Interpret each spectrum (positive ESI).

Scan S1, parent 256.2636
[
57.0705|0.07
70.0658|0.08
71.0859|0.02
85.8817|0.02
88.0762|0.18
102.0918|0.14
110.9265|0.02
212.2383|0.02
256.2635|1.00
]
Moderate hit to 4-Dodecylmorpholine, CCCCCCCCCCCCN1CCOCC1; C16H33NO as [M+H]+. The formula is firmer than the structure. Chain, branch and double-bond positions are not determined. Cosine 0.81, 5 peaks. Elutes at 4.1 min.
Peaks:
- 57.0705 C4H9+
- 70.0658 C4H8N+
- 71.0859 C5H11+
- 88.0762 C4H10NO+
- 102.0918 C5H12NO+
- 256.2635 C16H34NO+ precursor

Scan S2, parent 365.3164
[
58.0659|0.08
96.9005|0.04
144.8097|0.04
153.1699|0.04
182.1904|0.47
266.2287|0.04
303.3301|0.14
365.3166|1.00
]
Composition C22H41N2O2+; not identified further. Elutes at 4.0 min.
Peaks:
- 58.0659 C3H8N+
- 182.1904 C12H24N+
- 365.3166 C22H41N2O2+ precursor
Ranked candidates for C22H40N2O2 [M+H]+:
- CC1(C)CC2(CC(C)(C)N1)OC1(CCCCCCCCCCC1)NC2=O (43%)
- CCCCCCCCC1CC2(C1)NC(=O)C1(CC(C)(C)NC(C)(C)C1)O2 (14%)
- CC1(C)CC2(CC(C)(C)N1)NC1(CCCCCCCCCCC1)OC2=O (5%)
- not listed (38%)

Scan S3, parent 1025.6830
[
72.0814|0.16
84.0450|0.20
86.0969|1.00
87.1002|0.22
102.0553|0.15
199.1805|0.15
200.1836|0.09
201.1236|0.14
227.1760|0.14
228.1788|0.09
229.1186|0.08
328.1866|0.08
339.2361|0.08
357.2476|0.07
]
Composition C51H93N8O13+; not identified further. This ion alone may not settle the call. Elutes at 6.2 min.
Peaks:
- 72.0814 C4H10N+
- 84.0450 C4H6NO+
- 86.0969 C5H12N+
- 102.0553 C4H8NO2+
- 199.1805 C11H23N2O+
- 201.1236 C9H17N2O3+
- 227.1760 C12H23N2O2+
- 229.1186 C10H17N2O4+
- 328.1866 C15H26N3O5+
- 339.2361 C12H31N6O5+
- 357.2476 C12H33N6O6+

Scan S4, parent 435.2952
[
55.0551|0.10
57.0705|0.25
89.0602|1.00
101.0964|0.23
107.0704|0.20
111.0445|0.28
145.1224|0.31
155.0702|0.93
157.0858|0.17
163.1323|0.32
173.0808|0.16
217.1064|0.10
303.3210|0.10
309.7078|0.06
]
Bis[2-(2-butoxyethoxy)ethyl] hexandioate, C22H42O8, [M+H]+, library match (level 2). SMILES CCCCOCCOCCOC(=O)CCCCC(=O)OCCOCCOCCCC. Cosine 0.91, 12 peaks. Elutes at 5.7 min.
Peaks:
- 55.0551 C4H7+
- 57.0705 C4H9+ (piece *CCCC)
- 89.0602 C4H9O2+
- 101.0964 C6H13O+ (piece *CCOCCCC)
- 107.0704 C4H11O3+
- 111.0445 C6H7O2+
- 145.1224 C8H17O2+ (piece *CCOCCOCCCC)
- 155.0702 C8H11O3+
- 157.0858 C8H13O3+
- 163.1323 C8H19O3+ (piece *OCCOCCOCCCC)
- 173.0808 C8H13O4+

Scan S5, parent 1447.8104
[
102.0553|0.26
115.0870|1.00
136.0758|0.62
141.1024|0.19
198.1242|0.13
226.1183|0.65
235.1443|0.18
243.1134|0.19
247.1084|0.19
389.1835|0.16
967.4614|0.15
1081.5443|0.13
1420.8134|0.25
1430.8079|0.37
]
Likely formula C72H110N12O19 ([M+H]+, ion C72H111N12O19+). Class: Peptidomimetics. Elutes at 5.2 min.
Peaks:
- 102.0553 C4H8NO2+
- 115.0870 C5H11N2O+
- 136.0758 C8H10NO+
- 141.1024 C7H13N2O+
- 198.1242 C9H16N3O2+
- 226.1183 C10H16N3O3+
- 235.1443 C13H19N2O2+
- 243.1134 C14H15N2O2+
- 247.1084 C13H15N2O3+
- 1430.8079 C72H110N12O18+•
Ranked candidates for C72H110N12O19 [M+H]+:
- SNA-60-367-14, CCCCCCCCCCCCCCCC(=O)NC(CCC(=O)O)C(=O)NC(CCCN)C(=O)NC1Cc2ccc(cc2)OC(=O)C(C(C)CC)NC(=O)C(Cc2ccc(O)cc2)NC(=O)C(CCC(N)=O)NC(=O)C2CCCN2C(=O)C(C)NC(=O)C(CCC(=O)O)NC(=O)C(C(C)O)NC1=O (45%)
- CCC(C)C1NC(=O)C(Cc2ccc(O)cc2)NC(=O)C(CCC(N)=O)NC(=O)C2CCCN2C(=O)C(C)NC(=O)C(CCC(=O)O)NC(=O)C(C(C)O)NC(=O)C(NC(=O)C(CCCN)NC(=O)C(CCC(=O)O)NC(=O)CCCCCCCCCCCCC(C)C)Cc2ccc(cc2)OC1=O (in silico) (5%)
- not listed (50%)

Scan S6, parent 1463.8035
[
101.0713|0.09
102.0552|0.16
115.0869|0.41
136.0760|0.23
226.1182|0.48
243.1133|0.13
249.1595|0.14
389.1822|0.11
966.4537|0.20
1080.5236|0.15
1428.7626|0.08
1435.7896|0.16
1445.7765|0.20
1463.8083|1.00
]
[M+H]+ of Plipistatin (C72H110N12O20); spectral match. CC(CC)C1NC(=O)C(Cc2ccc(O)cc2)NC(=O)C(CCC(N)=O)NC(=O)C2CCCN2C(=O)C(C)NC(=O)C(CCC(=O)O)NC(=O)C(C(C)O)NC(=O)C(NC(=O)C(CCCN)NC(=O)C(CCC(=O)O)NC(=O)CC(O)CCCCCCCCCCCCC)Cc2ccc(cc2)OC1=O Chain isomers are possible. Compound class: Organic acids and derivatives > Peptidomimetics. Elutes at 4.9 min.
Peaks:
- 101.0713 C4H9N2O+
- 102.0552 C4H8NO2+
- 115.0869 C5H11N2O+
- 136.0760 C8H10NO+
- 226.1182 C10H16N3O3+
- 243.1133 C14H15N2O2+
- 249.1595 C14H21N2O2+
- 1428.7626 C72H106N11O19+
- 1435.7896 C71H109N11O20+•
- 1445.7765 C72H107N11O20+•
- 1463.8083 C72H111N12O20+ precursor

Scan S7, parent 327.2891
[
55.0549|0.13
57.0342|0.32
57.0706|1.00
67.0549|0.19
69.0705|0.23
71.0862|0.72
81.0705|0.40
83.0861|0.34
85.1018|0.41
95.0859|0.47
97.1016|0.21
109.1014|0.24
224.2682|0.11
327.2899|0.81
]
Composition C20H39O3+; not identified further. Class: Glycerolipids. Elutes at 7.0 min.
Peaks:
- 55.0549 C4H7+
- 57.0342 C3H5O+
- 57.0706 C4H9+
- 67.0549 C5H7+
- 69.0705 C5H9+
- 71.0862 C5H11+
- 81.0705 C6H9+
- 83.0861 C6H11+
- 85.1018 C6H13+
- 95.0859 C7H11+
- 97.1016 C7H13+
- 109.1014 C8H13+
- 327.2899 C20H39O3+ precursor

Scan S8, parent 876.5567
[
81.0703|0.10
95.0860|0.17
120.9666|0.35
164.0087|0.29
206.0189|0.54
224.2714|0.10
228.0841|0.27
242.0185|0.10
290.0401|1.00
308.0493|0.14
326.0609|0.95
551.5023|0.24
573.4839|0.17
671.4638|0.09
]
Likely formula C43H84NO13P ([M+Na]+, ion C43H84NNaO13P+). Class: Glycerophospholipids. Elutes at 8.1 min.
Peaks:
- 81.0703 C6H9+
- 95.0860 C7H11+
- 164.0087 C2H8NNaO4P+
- 206.0189 C4H10NNaO5P+
- 228.0841 C8H15NNaO5+
- 242.0185 C7H10NNaO5P+
- 290.0401 C8H14NNaO7P+
- 573.4839 C35H66NaO4+
Ranked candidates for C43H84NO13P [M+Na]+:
- CCCCCCCCCCCCCCCC(=O)OCC(COP(=O)(O)OCCNCC1(O)OCC(O)C(O)C1O)OC(=O)CCCCCCCCCCCCCCC (38%)
- CCCCCCCCCCCCCCCC(=O)OCC(COP(=O)(O)OCCNCC(=O)C(O)C(O)C(O)CO)OC(=O)CCCCCCCCCCCCCCC (4%)
- not listed (58%)

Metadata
Listed for the study as a whole: Botrytis cinerea, Bacillus subtilis
Mass spectrometer: Q Exactive HF
Study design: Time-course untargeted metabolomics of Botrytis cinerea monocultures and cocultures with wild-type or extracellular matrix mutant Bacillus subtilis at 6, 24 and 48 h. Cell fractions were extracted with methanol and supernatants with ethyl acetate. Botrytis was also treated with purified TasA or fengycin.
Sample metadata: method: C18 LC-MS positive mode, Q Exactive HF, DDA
Title: Botrytis-Bacillus - Interaction
